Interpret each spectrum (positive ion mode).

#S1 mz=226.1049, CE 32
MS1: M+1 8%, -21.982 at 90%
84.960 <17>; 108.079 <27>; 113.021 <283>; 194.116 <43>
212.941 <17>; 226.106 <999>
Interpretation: C9H17NNaO4+; most likely C9H17NO4 as [M+Na]+. No structure assigned. Observed at 462 s.
Peak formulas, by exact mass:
  108.079: C5H11NNa+ (C4H6O4 lost)
  113.021: C3H6NaO3+ (C6H11NO lost)
  226.106: C9H17NNaO4+ (precursor)
Candidates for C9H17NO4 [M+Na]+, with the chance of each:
  0.15 N-Lactoyl-leucine (N-Lac-Leu), CC(C)CC(NC(=O)C(C)O)C(=O)O
  0.85 none of these

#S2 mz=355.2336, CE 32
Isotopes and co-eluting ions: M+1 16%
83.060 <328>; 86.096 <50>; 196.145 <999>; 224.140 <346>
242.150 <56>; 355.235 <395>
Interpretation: Ion formula probably C17H31N4O4+. Observed at 431 s.
Peak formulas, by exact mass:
  83.060: C4H7N2+
  86.096: C5H12N+
  196.145: C10H18N3O+ (C7H13NO3 lost)
  224.140: C11H18N3O2+ (C6H13NO2 lost)
  242.150: C11H20N3O3+ (C6H11NO lost)
  355.235: C17H31N4O4+ (precursor)

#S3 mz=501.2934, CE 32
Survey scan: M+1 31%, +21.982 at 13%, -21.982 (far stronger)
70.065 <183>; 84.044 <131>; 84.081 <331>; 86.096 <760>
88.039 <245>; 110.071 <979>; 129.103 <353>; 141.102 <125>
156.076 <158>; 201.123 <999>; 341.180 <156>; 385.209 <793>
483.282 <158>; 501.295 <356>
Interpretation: Composition C26H42N2NaO6+; not identified further. This ion alone may not settle the call. Observed at 439 s.
Peak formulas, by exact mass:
  70.065: C4H8N+
  84.044: C4H6NO+
  84.081: C5H10N+
  86.096: C5H12N+
  88.039: C3H6NO2+
  129.103: C6H13N2O+
  141.102: C7H13N2O+
  201.123: C9H17N2O3+
  483.282: C26H40N2NaO5+ (H2O lost)
  501.295: C26H42N2NaO6+ (precursor)

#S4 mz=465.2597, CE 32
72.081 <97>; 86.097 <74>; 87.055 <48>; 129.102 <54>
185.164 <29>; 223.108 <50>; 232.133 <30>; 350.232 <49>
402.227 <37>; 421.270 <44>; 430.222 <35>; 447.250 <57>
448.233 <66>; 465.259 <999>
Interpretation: Composition C24H37N2O7+; not identified further. Observed at 417 s.
Peak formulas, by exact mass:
  72.081: C4H10N+
  86.097: C5H12N+
  87.055: C3H7N2O+
  129.102: C6H13N2O+
  185.164: C10H21N2O+
  223.108: C11H15N2O3+
  232.133: C14H18NO2+
  350.232: C20H32NO4+ (C4H5NO3 lost)
  402.227: C23H32NO5+ (CH5NO2 lost)
  421.270: C23H37N2O5+ (CO2 lost)
  430.222: C24H32NO6+ (H2O + NH3 lost)
  447.250: C24H35N2O6+ (H2O lost)
  448.233: C24H34NO7+ (NH3 lost)
  465.259: C24H37N2O7+ (precursor)

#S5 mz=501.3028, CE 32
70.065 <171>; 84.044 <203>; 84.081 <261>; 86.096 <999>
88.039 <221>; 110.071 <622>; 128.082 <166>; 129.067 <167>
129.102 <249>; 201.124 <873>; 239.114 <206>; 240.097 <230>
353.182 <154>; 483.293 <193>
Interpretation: C22H41N6O7+; most likely C22H40N6O7 as [M+H]+. No structure assigned. Observed at 434 s.
Peak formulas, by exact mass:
  70.065: C4H8N+
  84.044: C4H6NO+
  84.081: C5H10N+
  86.096: C5H12N+
  88.039: C3H6NO2+
  110.071: C5H8N3+
  128.082: C5H10N3O+
  129.102: C6H13N2O+
  201.124: C9H17N2O3+
  239.114: C10H15N4O3+
  240.097: C10H14N3O4+
  353.182: C16H25N4O5+ (C6H16N2O2 lost)
  483.293: C22H39N6O6+ (H2O lost)

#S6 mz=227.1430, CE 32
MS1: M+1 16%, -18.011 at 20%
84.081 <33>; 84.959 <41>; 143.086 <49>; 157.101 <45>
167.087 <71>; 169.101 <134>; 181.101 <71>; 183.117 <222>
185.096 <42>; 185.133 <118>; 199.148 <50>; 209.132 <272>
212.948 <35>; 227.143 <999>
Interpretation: Precursor ion composition C16H19O+; no structure assigned. Observed at 412 s.
Peak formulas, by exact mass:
  143.086: C11H11+ (C5H8O lost)
  157.101: C12H13+ (C4H6O lost)
  167.087: C13H11+ (C3H8O lost)
  169.101: C13H13+ (C3H6O lost)
  181.101: C14H13+ (C2H6O lost)
  183.117: C14H15+ (C2H4O lost)
  185.096: C13H13O+ (C3H6 lost)
  185.133: C14H17+ (C2H2O lost)
  199.148: C15H19+ (CO lost)
  209.132: C16H17+ (H2O lost)
  227.143: C16H19O+ (precursor)

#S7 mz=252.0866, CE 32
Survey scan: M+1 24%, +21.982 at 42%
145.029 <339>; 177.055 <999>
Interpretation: Composition C12H14NO5+; not identified further. Observed at 384 s.
Peak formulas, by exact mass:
  145.029: C9H5O2+ (C3H9NO3 lost)
  177.055: C10H9O3+ (C2H5NO2 lost)

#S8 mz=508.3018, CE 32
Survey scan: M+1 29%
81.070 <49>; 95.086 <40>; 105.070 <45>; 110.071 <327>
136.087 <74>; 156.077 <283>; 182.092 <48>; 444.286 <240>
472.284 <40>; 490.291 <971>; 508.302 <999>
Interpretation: C26H42N3O7+; most likely C26H41N3O7 as [M+H]+. No structure assigned. Observed at 459 s.
Peak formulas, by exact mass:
  81.070: C6H9+
  95.086: C7H11+
  105.070: C8H9+
  110.071: C5H8N3+
  136.087: C7H10N3+
  156.077: C6H10N3O2+
  182.092: C8H12N3O2+
  444.286: C25H38N3O4+ (CH2O2 + H2O lost)
  490.291: C26H40N3O6+ (H2O lost)
  508.302: C26H42N3O7+ (precursor)

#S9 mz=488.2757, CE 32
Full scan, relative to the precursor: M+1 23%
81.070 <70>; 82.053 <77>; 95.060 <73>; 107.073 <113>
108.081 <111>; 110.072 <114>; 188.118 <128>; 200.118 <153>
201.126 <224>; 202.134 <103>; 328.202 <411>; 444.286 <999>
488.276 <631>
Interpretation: Composition C26H38N3O6+; not identified further. This ion alone may not settle the call. Observed at 402 s.
Peak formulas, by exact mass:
  81.070: C6H9+
  95.060: C5H7N2+
  107.073: C7H9N+•
  108.081: C7H10N+
  110.072: C5H8N3+
  188.118: C11H14N3+
  200.118: C12H14N3+
  201.126: C12H15N3+•
  202.134: C12H16N3+
  328.202: C19H26N3O2+ (C7H12O4 lost)
  444.286: C25H38N3O4+ (CO2 lost)
  488.276: C26H38N3O6+ (precursor)

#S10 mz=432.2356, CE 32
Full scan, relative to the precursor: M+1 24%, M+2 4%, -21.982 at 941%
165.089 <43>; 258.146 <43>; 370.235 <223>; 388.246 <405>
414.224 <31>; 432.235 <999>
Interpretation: C22H35NNaO6+; most likely C22H35NO6 as [M+Na]+. No structure assigned. Observed at 451 s.
Peak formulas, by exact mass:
  165.089: C8H14NaO2+
  258.146: C14H21NNaO2+ (C8H14O4 lost)
  370.235: C21H33NNaO3+ (CH2O3 lost)
  388.246: C21H35NNaO4+ (CO2 lost)
  414.224: C22H33NNaO5+ (H2O lost)
  432.235: C22H35NNaO6+ (precursor)

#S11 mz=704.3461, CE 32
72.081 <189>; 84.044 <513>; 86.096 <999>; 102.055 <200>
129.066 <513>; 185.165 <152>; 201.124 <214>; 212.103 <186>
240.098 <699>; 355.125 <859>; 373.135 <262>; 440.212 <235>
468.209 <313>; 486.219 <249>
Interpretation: C29H50N7O13+; most likely C29H49N7O13 as [M+H]+. No structure assigned. Observed at 413 s.
Peak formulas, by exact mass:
  72.081: C4H10N+
  84.044: C4H6NO+
  86.096: C5H12N+
  102.055: C4H8NO2+
  129.066: C5H9N2O2+
  185.165: C10H21N2O+
  201.124: C9H17N2O3+
  212.103: C9H14N3O3+
  240.098: C10H14N3O4+
  440.212: C18H34NO11+

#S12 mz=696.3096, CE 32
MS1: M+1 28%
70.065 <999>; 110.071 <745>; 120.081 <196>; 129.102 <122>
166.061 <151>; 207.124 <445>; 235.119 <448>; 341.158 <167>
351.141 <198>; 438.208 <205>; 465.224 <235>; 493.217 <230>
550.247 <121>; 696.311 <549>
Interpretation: C32H42N9O9+; most likely C32H41N9O9 as [M+H]+. No structure assigned. Observed at 373 s.
Peak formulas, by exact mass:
  70.065: C4H8N+
  110.071: C5H8N3+
  120.081: C8H10N+
  129.102: C6H13N2O+
  166.061: C7H8N3O2+
  207.124: C10H15N4O+
  235.119: C11H15N4O2+
  341.158: C13H21N6O5+
  696.311: C32H42N9O9+ (precursor)
Candidates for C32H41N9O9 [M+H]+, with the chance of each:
  0.21 NC(=O)CCC(NC(=O)CNC(=O)C(Cc1cnc[nH]1)NC(=O)C1CCCN1C(=O)C(Cc1ccccc1)NC(=O)C1CCC(=O)N1)C(=O)O (in silico)
  0.79 none of these

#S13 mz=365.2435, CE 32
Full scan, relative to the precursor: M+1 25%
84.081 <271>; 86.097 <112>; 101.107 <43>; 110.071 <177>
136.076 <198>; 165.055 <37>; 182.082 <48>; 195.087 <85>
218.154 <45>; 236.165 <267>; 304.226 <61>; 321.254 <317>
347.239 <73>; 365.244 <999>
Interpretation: Ion formula probably C20H33N2O4+. Observed at 431 s.
Peak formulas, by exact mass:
  84.081: C5H10N+
  86.097: C5H12N+
  101.107: C5H13N2+
  136.076: C8H10NO+
  165.055: C9H9O3+
  182.082: C9H12NO3+ (C11H21NO lost)
  218.154: C14H20NO+ (C6H13NO3 lost)
  236.165: C14H22NO2+ (C6H11NO2 lost)
  304.226: C19H30NO2+ (CH3NO2 lost)
  321.254: C19H33N2O2+ (CO2 lost)
  365.244: C20H33N2O4+ (precursor)

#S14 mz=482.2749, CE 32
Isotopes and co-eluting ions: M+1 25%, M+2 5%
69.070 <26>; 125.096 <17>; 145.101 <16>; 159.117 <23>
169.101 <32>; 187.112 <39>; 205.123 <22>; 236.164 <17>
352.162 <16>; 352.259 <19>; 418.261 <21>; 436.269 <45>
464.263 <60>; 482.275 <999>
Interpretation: Composition C25H40NO8+; not identified further. Observed at 461 s.
Peak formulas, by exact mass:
  69.070: C5H9+
  125.096: C8H13O+
  145.101: C11H13+
  159.117: C12H15+
  169.101: C13H13+
  187.112: C13H15O+
  205.123: C13H17O2+
  236.164: C14H22NO2+
  436.269: C24H38NO6+ (CH2O2 lost)
  464.263: C25H38NO7+ (H2O lost)
  482.275: C25H40NO8+ (precursor)

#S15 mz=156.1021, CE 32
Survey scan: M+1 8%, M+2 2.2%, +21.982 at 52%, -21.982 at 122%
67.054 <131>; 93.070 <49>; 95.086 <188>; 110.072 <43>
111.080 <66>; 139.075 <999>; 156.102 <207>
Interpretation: Composition C8H14NO2+; not identified further. Observed at 409 s.
Peak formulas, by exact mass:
  67.054: C5H7+ (C3H7NO2 lost)
  93.070: C7H9+ (CH5NO2 lost)
  95.086: C7H11+ (CH3NO2 lost)
  111.080: C7H11O+ (CH3NO lost)
  139.075: C8H11O2+ (NH3 lost)
  156.102: C8H14NO2+ (precursor)

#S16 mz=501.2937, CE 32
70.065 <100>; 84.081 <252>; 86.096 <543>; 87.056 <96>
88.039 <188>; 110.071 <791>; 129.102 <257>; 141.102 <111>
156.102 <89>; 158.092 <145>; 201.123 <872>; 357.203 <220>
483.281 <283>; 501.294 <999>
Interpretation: Composition C26H42N2NaO6+; not identified further. This ion alone may not settle the call. Observed at 391 s.
Peak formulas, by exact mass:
  70.065: C4H8N+
  84.081: C5H10N+
  86.096: C5H12N+
  87.056: C3H7N2O+
  88.039: C3H6NO2+
  129.102: C6H13N2O+
  141.102: C7H13N2O+
  156.102: C8H14NO2+
  201.123: C9H17N2O3+
  501.294: C26H42N2NaO6+ (precursor)

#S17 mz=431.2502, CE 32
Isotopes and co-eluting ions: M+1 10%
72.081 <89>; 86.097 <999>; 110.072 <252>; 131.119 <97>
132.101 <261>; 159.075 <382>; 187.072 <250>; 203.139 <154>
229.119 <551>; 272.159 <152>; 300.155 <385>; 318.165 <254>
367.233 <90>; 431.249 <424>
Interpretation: C19H35N4O7+; most likely C19H34N4O7 as [M+H]+. No structure assigned. Observed at 417 s.
Peak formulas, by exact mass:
  72.081: C4H10N+
  86.097: C5H12N+
  110.072: C5H8N3+
  131.119: C6H15N2O+
  132.101: C6H14NO2+
  187.072: C7H11N2O4+
  203.139: C9H19N2O3+
  229.119: C10H17N2O4+
  300.155: C13H22N3O5+ (C6H13NO2 lost)
  431.249: C19H35N4O7+ (precursor)

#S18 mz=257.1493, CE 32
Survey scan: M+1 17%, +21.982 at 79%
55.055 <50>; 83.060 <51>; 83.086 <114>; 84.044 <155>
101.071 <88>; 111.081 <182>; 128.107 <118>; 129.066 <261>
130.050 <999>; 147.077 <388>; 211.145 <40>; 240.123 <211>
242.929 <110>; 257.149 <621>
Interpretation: C12H21N2O4+; most likely C12H20N2O4 as [M+H]+. No structure assigned. Likely class: Carboxylic acids and derivatives. Observed at 453 s.
Peak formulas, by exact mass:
  55.055: C4H7+
  83.060: C4H7N2+ (C8H14O4 lost)
  83.086: C6H11+ (C6H10N2O4 lost)
  84.044: C4H6NO+ (C8H15NO3 lost)
  101.071: C4H9N2O+ (C8H12O3 lost)
  111.081: C7H11O+ (C5H10N2O3 lost)
  128.107: C7H14NO+ (C5H7NO3 lost)
  129.066: C5H9N2O2+ (C7H12O2 lost)
  130.050: C5H8NO3+ (C7H13NO lost)
  147.077: C5H11N2O3+ (C7H10O lost)
  211.145: C11H19N2O2+ (CH2O2 lost)
  240.123: C12H18NO4+ (NH3 lost)
  257.149: C12H21N2O4+ (precursor)
Candidates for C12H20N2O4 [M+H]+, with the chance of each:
  0.17 N(2)-[(2E)-3-methylhex-2-enoyl]-glutamine, CCCC(C)=CC(=O)NC(CCC(N)=O)C(=O)O
  0.06 5-amino-2-(hept-2-enoylamino)-5-oxopentanoic acid, CCCCC=CC(=O)NC(CCC(N)=O)C(=O)O (in silico)
  0.77 none of these

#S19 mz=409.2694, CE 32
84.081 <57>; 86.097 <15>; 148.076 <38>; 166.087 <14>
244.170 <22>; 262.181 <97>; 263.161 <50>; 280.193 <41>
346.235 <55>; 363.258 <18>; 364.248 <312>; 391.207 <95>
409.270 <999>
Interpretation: Composition C22H37N2O5+; not identified further. Observed at 456 s.
Peak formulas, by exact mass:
  84.081: C5H10N+
  86.097: C5H12N+
  148.076: C9H10NO+
  166.087: C9H12NO2+
  244.170: C16H22NO+ (C6H15NO4 lost)
  262.181: C16H24NO2+ (C6H13NO3 lost)
  263.161: C11H23N2O5+ (C11H14 lost)
  280.193: C19H24N2+•
  364.248: C21H34NO4+ (CH3NO lost)
  409.270: C22H37N2O5+ (precursor)

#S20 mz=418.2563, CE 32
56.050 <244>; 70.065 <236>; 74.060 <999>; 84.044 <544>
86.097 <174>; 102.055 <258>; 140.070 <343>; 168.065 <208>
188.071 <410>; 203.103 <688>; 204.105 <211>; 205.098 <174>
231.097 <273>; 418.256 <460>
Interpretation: Composition C22H37NNaO5+; not identified further. This ion alone may not settle the call. Observed at 428 s.
Peak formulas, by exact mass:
  56.050: C3H6N+
  70.065: C4H8N+
  74.060: C3H8NO+
  84.044: C4H6NO+
  86.097: C5H12N+
  102.055: C4H8NO2+
  140.070: C7H10NO2+
  188.071: C11H10NO2+
  418.256: C22H37NNaO5+ (precursor)

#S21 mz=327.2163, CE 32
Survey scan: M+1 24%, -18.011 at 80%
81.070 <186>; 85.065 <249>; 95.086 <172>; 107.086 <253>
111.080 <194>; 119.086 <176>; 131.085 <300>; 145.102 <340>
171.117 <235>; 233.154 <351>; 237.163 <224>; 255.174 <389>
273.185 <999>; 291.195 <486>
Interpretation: C18H31O5+; most likely C18H30O5 as [M+H]+. No structure assigned. Observed at 453 s.
Peak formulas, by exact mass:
  81.070: C6H9+
  85.065: C5H9O+
  95.086: C7H11+
  107.086: C8H11+
  111.080: C7H11O+
  119.086: C9H11+
  131.085: C10H11+ (C8H20O5 lost)
  145.102: C11H13+ (C7H18O5 lost)
  171.117: C13H15+ (C5H16O5 lost)
  233.154: C15H21O2+ (C3H10O3 lost)
  255.174: C18H23O+ (H8O4 lost)
  273.185: C18H25O2+ (3 H2O lost)
  291.195: C18H27O3+ (2 H2O lost)

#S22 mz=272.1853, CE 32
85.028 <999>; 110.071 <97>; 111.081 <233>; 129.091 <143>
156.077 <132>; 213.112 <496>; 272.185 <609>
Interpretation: Composition C14H26NO4+; not identified further. Observed at 440 s.
Peak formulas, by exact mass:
  85.028: C4H5O2+ (C10H21NO2 lost)
  111.081: C7H11O+ (C7H15NO3 lost)
  129.091: C7H13O2+ (C7H13NO2 lost)
  213.112: C11H17O4+ (C3H9N lost)
  272.185: C14H26NO4+ (precursor)

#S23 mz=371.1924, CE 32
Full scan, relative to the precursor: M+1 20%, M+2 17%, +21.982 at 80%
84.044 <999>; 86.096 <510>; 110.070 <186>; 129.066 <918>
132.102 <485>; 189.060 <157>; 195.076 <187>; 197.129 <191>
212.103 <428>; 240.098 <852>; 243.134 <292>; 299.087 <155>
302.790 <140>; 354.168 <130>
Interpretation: C16H27N4O6+; most likely C16H26N4O6 as [M+H]+. No structure assigned. Observed at 397 s.
Peak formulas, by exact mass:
  84.044: C4H6NO+
  86.096: C5H12N+
  129.066: C5H9N2O2+
  132.102: C6H14NO2+
  197.129: C10H17N2O2+ (C6H10N2O4 lost)
  212.103: C9H14N3O3+ (C7H13NO3 lost)
  240.098: C10H14N3O4+ (C6H13NO2 lost)
  243.134: C11H19N2O4+ (C5H8N2O2 lost)
Candidates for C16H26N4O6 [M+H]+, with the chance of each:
  0.09 CC(C)CC(NC(=O)C(CCC(N)=O)NC(=O)C1CCC(=O)N1)C(=O)O (in silico)
  0.03 CCC(C)C(NC(=O)C(CCC(N)=O)NC(=O)C1CCC(=O)N1)C(=O)O (in silico)
  0.88 none of these

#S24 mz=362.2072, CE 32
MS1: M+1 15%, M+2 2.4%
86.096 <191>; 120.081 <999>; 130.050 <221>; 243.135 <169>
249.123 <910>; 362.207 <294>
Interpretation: Ion formula probably C19H28N3O4+. Observed at 407 s.
Peak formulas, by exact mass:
  86.096: C5H12N+
  120.081: C8H10N+
  130.050: C5H8NO3+
  243.135: C11H19N2O4+ (C8H9N lost)
  249.123: C13H17N2O3+ (C6H11NO lost)
  362.207: C19H28N3O4+ (precursor)

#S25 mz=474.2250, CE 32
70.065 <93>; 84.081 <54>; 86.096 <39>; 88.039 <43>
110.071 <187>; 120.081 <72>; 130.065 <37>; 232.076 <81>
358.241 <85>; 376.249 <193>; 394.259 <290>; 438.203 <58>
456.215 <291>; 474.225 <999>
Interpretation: Composition C24H37KNO6+; not identified further. This ion alone may not settle the call. Observed at 434 s.
Peak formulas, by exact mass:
  70.065: C4H8N+
  84.081: C5H10N+
  86.096: C5H12N+
  88.039: C3H6NO2+
  120.081: C8H10N+
  130.065: C9H8N+
  232.076: C16H10NO+
  376.249: C22H34NO4+ (C2H3KO2 lost)
  394.259: C22H36NO5+ (C2HKO lost)
  438.203: C24H33KNO4+ (2 H2O lost)
  456.215: C24H35KNO5+ (H2O lost)
  474.225: C24H37KNO6+ (precursor)

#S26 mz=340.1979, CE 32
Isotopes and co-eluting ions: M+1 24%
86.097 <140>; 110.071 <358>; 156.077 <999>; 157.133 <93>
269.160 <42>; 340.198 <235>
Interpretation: C15H26N5O4+; most likely C15H25N5O4 as [M+H]+. No structure assigned. Observed at 366 s.
Peak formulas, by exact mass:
  86.097: C5H12N+
  110.071: C5H8N3+
  156.077: C6H10N3O2+ (C9H16N2O2 lost)
  157.133: C8H17N2O+ (C7H9N3O3 lost)
  340.198: C15H26N5O4+ (precursor)
Candidates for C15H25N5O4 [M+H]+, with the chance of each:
  0.46 CCC(C)C(NC(=O)C(C)N)C(=O)NC(Cc1cnc[nH]1)C(=O)O
  0.05 CC(C)CC(NC(=O)C(C)N)C(=O)NC(Cc1cnc[nH]1)C(=O)O
  0.49 none of these

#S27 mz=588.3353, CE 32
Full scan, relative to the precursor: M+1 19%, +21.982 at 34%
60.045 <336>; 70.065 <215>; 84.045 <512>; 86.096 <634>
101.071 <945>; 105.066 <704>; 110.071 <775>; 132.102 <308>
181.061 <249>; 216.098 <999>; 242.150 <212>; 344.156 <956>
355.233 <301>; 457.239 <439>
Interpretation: C25H46N7O9+; most likely C25H45N7O9 as [M+H]+. No structure assigned. Observed at 434 s.
Peak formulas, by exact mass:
  60.045: C2H6NO+
  70.065: C4H8N+
  84.045: C4H6NO+
  86.096: C5H12N+
  101.071: C4H9N2O+
  105.066: C3H9N2O2+
  110.071: C5H8N3+
  132.102: C6H14NO2+
  181.061: C8H9N2O3+
  216.098: C8H14N3O4+
  242.150: C11H20N3O3+
  344.156: C13H22N5O6+
  457.239: C19H33N6O7+ (C6H13NO2 lost)

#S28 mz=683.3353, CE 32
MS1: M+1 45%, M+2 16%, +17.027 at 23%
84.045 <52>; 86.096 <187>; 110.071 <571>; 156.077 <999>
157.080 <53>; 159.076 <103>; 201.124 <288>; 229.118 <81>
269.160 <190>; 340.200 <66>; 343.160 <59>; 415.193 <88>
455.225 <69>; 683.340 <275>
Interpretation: C29H47N8O11+; most likely C29H46N8O11 as [M+H]+. No structure assigned. Observed at 364 s.
Peak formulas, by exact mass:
  84.045: C4H6NO+
  86.096: C5H12N+
  110.071: C5H8N3+
  156.077: C6H10N3O2+
  201.124: C9H17N2O3+
  229.118: C10H17N2O4+
  683.340: C29H47N8O11+ (precursor)

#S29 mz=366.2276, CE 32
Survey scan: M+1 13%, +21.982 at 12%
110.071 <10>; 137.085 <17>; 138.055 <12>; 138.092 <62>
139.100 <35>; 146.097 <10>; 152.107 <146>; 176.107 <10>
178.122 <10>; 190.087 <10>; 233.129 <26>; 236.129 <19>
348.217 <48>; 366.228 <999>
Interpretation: C20H32NO5+ fits the precursor and fragments; [M+H]+ of C20H31NO5. Structure not assigned. Observed at 358 s.
Peak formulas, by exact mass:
  138.055: C7H8NO2+
  138.092: C8H12NO+
  146.097: C10H12N+
  152.107: C9H14NO+
  176.107: C11H14NO+ (C9H18O4 lost)
  178.122: C11H16NO+ (C9H16O4 lost)
  190.087: C11H12NO2+ (C9H20O3 lost)
  348.217: C20H30NO4+ (H2O lost)
  366.228: C20H32NO5+ (precursor)

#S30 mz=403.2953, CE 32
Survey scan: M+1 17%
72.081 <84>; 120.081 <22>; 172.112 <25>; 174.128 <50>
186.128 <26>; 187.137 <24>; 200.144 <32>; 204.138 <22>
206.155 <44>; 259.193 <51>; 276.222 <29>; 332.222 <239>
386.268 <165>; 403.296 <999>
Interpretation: Composition C24H39N2O3+; not identified further. Observed at 438 s.
Peak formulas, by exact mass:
  72.081: C4H10N+
  120.081: C8H10N+
  172.112: C12H14N+
  174.128: C12H16N+
  186.128: C13H16N+
  200.144: C14H18N+
  204.138: C13H18NO+ (C11H21NO2 lost)
  259.193: C17H25NO+•
  332.222: C20H30NO3+ (C4H9N lost)
  386.268: C24H36NO3+ (NH3 lost)
  403.296: C24H39N2O3+ (precursor)

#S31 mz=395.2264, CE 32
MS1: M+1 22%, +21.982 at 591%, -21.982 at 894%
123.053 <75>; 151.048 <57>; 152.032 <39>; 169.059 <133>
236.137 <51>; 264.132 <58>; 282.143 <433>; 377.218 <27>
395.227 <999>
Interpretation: C17H32N4NaO5+; most likely C17H32N4O5 as [M+Na]+. No structure assigned. Observed at 431 s.
Peak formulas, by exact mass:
  123.053: C4H8N2NaO+
  151.048: C5H8N2NaO2+
  152.032: C5H7NNaO3+
  169.059: C5H10N2NaO3+
  236.137: C10H19N3NaO2+ (C7H13NO3 lost)
  264.132: C11H19N3NaO3+ (C6H13NO2 lost)
  282.143: C11H21N3NaO4+ (C6H11NO lost)
  395.227: C17H32N4NaO5+ (precursor)

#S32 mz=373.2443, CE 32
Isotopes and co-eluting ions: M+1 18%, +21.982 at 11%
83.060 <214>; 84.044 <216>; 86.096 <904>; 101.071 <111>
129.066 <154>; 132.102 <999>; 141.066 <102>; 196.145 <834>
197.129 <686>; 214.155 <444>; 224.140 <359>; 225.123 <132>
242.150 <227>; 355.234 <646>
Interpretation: Composition C17H33N4O5+; not identified further. Observed at 430 s.
Peak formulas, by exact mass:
  83.060: C4H7N2+
  84.044: C4H6NO+
  86.096: C5H12N+
  101.071: C4H9N2O+
  129.066: C5H9N2O2+
  132.102: C6H14NO2+
  141.066: C6H9N2O2+
  196.145: C10H18N3O+ (C7H15NO4 lost)
  197.129: C10H17N2O2+ (C7H16N2O3 lost)
  214.155: C10H20N3O2+ (C7H13NO3 lost)
  224.140: C11H18N3O2+ (C6H15NO3 lost)
  225.123: C11H17N2O3+ (C6H16N2O2 lost)
  242.150: C11H20N3O3+ (C6H13NO2 lost)
  355.234: C17H31N4O4+ (H2O lost)

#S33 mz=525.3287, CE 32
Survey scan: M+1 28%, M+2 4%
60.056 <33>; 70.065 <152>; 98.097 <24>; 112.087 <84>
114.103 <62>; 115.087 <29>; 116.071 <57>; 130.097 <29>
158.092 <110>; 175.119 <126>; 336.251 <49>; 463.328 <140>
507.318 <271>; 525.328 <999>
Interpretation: C26H45N4O7+; most likely C26H44N4O7 as [M+H]+. No structure assigned. Observed at 446 s.
Peak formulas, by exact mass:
  70.065: C4H8N+
  98.097: C6H12N+
  112.087: C5H10N3+
  114.103: C5H12N3+
  115.087: C5H11N2O+
  116.071: C5H10NO2+
  130.097: C5H12N3O+
  158.092: C6H12N3O2+
  175.119: C6H15N4O2+
  463.328: C25H43N4O4+ (CH2O3 lost)
  507.318: C26H43N4O6+ (H2O lost)
  525.328: C26H45N4O7+ (precursor)

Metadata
Sample origin: Homo sapiens
Instrument: Thermo Q Exactive HF-X Orbitrap
Preparation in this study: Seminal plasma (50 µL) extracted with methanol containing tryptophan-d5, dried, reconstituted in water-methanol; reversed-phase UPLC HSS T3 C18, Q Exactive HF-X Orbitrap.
Clinical group: normal semen quality
Material: seminal plasma
Birth outcome: Not-live birth
Sample: seminal quality: NSQ
Project: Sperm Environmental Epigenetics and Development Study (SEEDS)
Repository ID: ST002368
